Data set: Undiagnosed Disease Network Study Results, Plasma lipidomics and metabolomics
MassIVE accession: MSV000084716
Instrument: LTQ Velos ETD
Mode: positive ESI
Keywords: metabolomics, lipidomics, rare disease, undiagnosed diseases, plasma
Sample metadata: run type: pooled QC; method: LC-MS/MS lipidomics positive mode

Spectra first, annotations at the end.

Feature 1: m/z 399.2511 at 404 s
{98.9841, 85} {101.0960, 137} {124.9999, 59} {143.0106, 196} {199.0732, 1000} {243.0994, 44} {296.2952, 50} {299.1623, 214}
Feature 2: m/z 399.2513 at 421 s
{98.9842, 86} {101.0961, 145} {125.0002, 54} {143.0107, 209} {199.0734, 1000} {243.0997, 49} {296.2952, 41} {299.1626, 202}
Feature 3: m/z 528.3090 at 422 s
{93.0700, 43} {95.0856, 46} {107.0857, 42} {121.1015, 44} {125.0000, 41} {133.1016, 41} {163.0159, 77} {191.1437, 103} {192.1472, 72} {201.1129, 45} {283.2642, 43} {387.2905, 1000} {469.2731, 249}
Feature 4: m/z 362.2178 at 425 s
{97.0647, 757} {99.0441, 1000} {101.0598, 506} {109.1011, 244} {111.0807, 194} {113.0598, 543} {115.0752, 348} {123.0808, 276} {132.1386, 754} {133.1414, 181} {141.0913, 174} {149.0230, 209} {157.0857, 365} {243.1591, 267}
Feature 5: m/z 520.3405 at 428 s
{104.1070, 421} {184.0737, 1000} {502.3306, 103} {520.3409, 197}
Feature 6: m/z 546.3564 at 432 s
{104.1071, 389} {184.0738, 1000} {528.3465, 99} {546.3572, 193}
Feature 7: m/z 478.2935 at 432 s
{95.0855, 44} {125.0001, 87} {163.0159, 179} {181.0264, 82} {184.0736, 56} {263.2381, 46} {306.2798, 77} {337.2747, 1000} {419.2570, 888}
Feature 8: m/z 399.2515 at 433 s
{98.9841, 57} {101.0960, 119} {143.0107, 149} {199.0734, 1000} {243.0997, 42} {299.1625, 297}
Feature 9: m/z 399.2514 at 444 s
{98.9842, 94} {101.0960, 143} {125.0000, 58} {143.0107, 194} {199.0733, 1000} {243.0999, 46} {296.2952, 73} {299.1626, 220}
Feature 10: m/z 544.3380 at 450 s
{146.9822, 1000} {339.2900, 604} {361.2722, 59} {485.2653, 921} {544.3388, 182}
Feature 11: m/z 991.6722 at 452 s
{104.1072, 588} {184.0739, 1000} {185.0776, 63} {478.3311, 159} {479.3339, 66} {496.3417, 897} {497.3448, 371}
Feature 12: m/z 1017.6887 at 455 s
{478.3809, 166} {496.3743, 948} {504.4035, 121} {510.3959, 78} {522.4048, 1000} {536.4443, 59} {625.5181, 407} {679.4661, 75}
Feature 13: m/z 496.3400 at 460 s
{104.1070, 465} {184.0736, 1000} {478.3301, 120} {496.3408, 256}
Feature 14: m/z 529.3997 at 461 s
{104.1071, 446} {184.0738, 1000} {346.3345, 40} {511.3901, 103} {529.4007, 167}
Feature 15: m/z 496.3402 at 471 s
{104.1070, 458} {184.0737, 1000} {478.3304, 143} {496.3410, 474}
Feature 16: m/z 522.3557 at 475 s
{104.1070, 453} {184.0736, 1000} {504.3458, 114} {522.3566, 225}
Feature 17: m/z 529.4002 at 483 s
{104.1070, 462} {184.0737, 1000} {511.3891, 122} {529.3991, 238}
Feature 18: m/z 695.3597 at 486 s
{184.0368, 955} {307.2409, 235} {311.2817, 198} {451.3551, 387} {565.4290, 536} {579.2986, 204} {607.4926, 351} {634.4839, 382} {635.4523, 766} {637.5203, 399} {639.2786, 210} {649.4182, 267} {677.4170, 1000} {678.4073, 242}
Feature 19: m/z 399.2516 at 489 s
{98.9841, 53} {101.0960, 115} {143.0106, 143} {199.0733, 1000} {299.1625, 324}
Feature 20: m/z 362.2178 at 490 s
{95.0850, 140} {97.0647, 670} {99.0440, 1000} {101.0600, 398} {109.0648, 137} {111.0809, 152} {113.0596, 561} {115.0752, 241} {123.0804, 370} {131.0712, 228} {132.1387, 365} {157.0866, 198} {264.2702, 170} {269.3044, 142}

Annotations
1 (399.2511): Formula C18H39O7P, ion [M+H]+. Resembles Tri(butoxyethyl)phosphate (CCCCOCCOP(=O)(OCCOCCCC)OCCOCCCC) but not peak for peak; possibly an isomer. Class: Organic acids and derivatives / Organic phosphoric acids and derivatives.
Annotated peaks: m/z 98.9841 H4O4P+; m/z 101.0960 C6H13O+; m/z 124.9999 C2H6O4P+; m/z 143.0106 C2H8O5P+; m/z 199.0732 C6H16O5P+; m/z 243.0994 C8H20O6P+; m/z 299.1623 C12H28O6P+
2 (399.2513): C18H39O7P, [M+H]+: Tri(butoxyethyl)phosphate or an isomer (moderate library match). CCCCOCCOP(=O)(OCCOCCCC)OCCOCCCC.
Annotated peaks: m/z 98.9842 H4O4P+; m/z 101.0961 C6H13O+; m/z 125.0002 C2H6O4P+; m/z 143.0107 C2H8O5P+; m/z 199.0734 C6H16O5P+; m/z 243.0997 C8H20O6P+; m/z 299.1626 C12H28O6P+
3 (528.3090): Fragments are those of a lysophosphatidylethanolamine. Mass fits LPE 22:5, C27H46NO7P, as [M+H]+. Double-bond position and branching are not determined.
Annotated peaks: m/z 93.0700 C7H9+; m/z 95.0856 C7H11+; m/z 107.0857 C8H11+; m/z 121.1015 C9H13+; m/z 133.1016 C10H13+; m/z 163.0159 C5H8O4P+; m/z 191.1437 C13H19O+; m/z 201.1129 C10H17O4+; m/z 283.2642 C18H35O2+; m/z 387.2905 C25H39O3+; m/z 469.2731 C25H42O6P+
4 (362.2178): Ion formula C17H32NO7+; adduct and structure open. Confidence 0.97.
Annotated peaks: m/z 97.0647 C6H9O+; m/z 99.0441 C5H7O2+; m/z 101.0598 C5H9O2+; m/z 109.1011 C8H13+; m/z 111.0807 C7H11O+; m/z 113.0598 C6H9O2+; m/z 115.0752 C6H11O2+; m/z 123.0808 C8H11O+; m/z 141.0913 C8H13O2+; m/z 149.0230 C8H5O3+; m/z 157.0857 C8H13O3+; m/z 243.1591 C13H23O4+
5 (520.3405): Fragments are those of a lysophosphatidylcholine. Mass fits LPC 18:2, C26H50NO7P, as [M+H]+.
Annotated peaks: m/z 104.1070 C5H14NO+; m/z 184.0737 C5H15NO4P+; m/z 502.3306 C26H49NO6P+; m/z 520.3409 precursor
6 (546.3564): Fragments are those of a lysophosphatidylcholine. Mass fits LPC 20:3, C28H52NO7P, as [M+H]+. Double-bond position and branching are not determined.
Annotated peaks: m/z 104.1071 C5H14NO+; m/z 184.0738 C5H15NO4P+; m/z 528.3465 C28H51NO6P+; m/z 546.3572 precursor
7 (478.2935): Ion formula C23H45NO7P+; adduct and structure open. Class: Glycerophospholipids.
Annotated peaks: m/z 95.0855 C7H11+; m/z 125.0001 C2H6O4P+; m/z 163.0159 C5H8O4P+; m/z 181.0264 C5H10O5P+; m/z 184.0736 C5H15NO4P+; m/z 263.2381 C18H31O+; m/z 306.2798 C20H36NO+; m/z 337.2747 C21H37O3+; m/z 419.2570 C21H40O6P+
8 (399.2515): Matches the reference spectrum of Tri(butoxyethyl)phosphate. Formula C18H39O7P, ion [M+H]+, structure CCCCOCCOP(=O)(OCCOCCCC)OCCOCCCC. (Organic acids and derivatives > Organic phosphoric acids and derivatives).
Annotated peaks: m/z 98.9841 H4O4P+; m/z 101.0960 C6H13O+; m/z 143.0107 C2H8O5P+; m/z 199.0734 C6H16O5P+; m/z 243.0997 C8H20O6P+; m/z 299.1625 C12H28O6P+
9 (399.2514): Formula C18H39O7P, ion [M+H]+. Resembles Tri(butoxyethyl)phosphate (CCCCOCCOP(=O)(OCCOCCCC)OCCOCCCC) but not peak for peak; possibly an isomer.
Annotated peaks: m/z 98.9842 H4O4P+; m/z 101.0960 C6H13O+; m/z 125.0000 C2H6O4P+; m/z 143.0107 C2H8O5P+; m/z 199.0733 C6H16O5P+; m/z 243.0999 C8H20O6P+; m/z 299.1626 C12H28O6P+
10 (544.3380): Ion C26H52NNaO7P+, likely [M+Na]+ of C26H52NO7P; structure open. Class: Glycerophospholipids. Confidence 0.99.
Annotated peaks: m/z 146.9822 C2H5NaO4P+; m/z 339.2900 C21H39O3+; m/z 361.2722 C21H38NaO3+; m/z 485.2653 C23H43NaO7P+; m/z 544.3388 precursor
11 (991.6722): Ion formula C48H101N2O14P2+; adduct and structure open.
Annotated peaks: m/z 104.1072 C5H14NO+; m/z 184.0739 C5H15NO4P+
12 (1017.6887): No annotation.
13 (496.3400): lysophosphatidylcholine; LPC 16:0; C24H50NO7P; [M+H]+. The spectrum gives chain length, not branching or attachment site.
Annotated peaks: m/z 104.1070 C5H14NO+; m/z 184.0736 C5H15NO4P+; m/z 478.3301 C24H49NO6P+; m/z 496.3408 precursor
14 (529.3997): The ion is best explained as C32H53N2O4+.
Annotated peaks: m/z 104.1071 C5H14NO+; m/z 184.0738 C9H12O4+•; m/z 511.3901 C32H51N2O3+; m/z 529.4007 precursor
15 (496.3402): lysophosphatidylcholine; LPC 16:0; C24H50NO7P; [M+H]+.
Annotated peaks: m/z 104.1070 C5H14NO+; m/z 184.0737 C5H15NO4P+; m/z 478.3304 C24H49NO6P+; m/z 496.3410 precursor
16 (522.3557): LPC 18:1, C26H52NO7P, [M+H]+; lysophosphatidylcholine by its class-specific fragments. The chain is known only by its carbons and double bonds.
Annotated peaks: m/z 104.1070 C5H14NO+; m/z 184.0736 C5H15NO4P+; m/z 504.3458 C26H51NO6P+; m/z 522.3566 precursor
17 (529.4002): Formula only (level 4): ion C32H53N2O4+; adduct uncertain.
Annotated peaks: m/z 104.1070 C5H14NO+; m/z 184.0737 C9H12O4+•; m/z 511.3891 C32H51N2O3+; m/z 529.3991 precursor
18 (695.3597): Unassigned.
19 (399.2516): Putatively Tri(butoxyethyl)phosphate (C18H39O7P, [M+H]+): CCCCOCCOP(=O)(OCCOCCCC)OCCOCCCC. Belongs to Organic acids and derivatives > Organic phosphoric acids and derivatives.
Annotated peaks: m/z 98.9841 H4O4P+; m/z 101.0960 C6H13O+; m/z 143.0106 C2H8O5P+; m/z 199.0733 C6H16O5P+; m/z 299.1625 C12H28O6P+
20 (362.2178): Ion formula C17H32NO7+; adduct and structure open.
Annotated peaks: m/z 95.0850 C7H11+; m/z 97.0647 C6H9O+; m/z 99.0440 C5H7O2+; m/z 101.0600 C5H9O2+; m/z 109.0648 C7H9O+; m/z 111.0809 C7H11O+; m/z 113.0596 C6H9O2+; m/z 115.0752 C6H11O2+; m/z 123.0804 C8H11O+; m/z 131.0712 C6H11O3+; m/z 157.0866 C8H13O3+
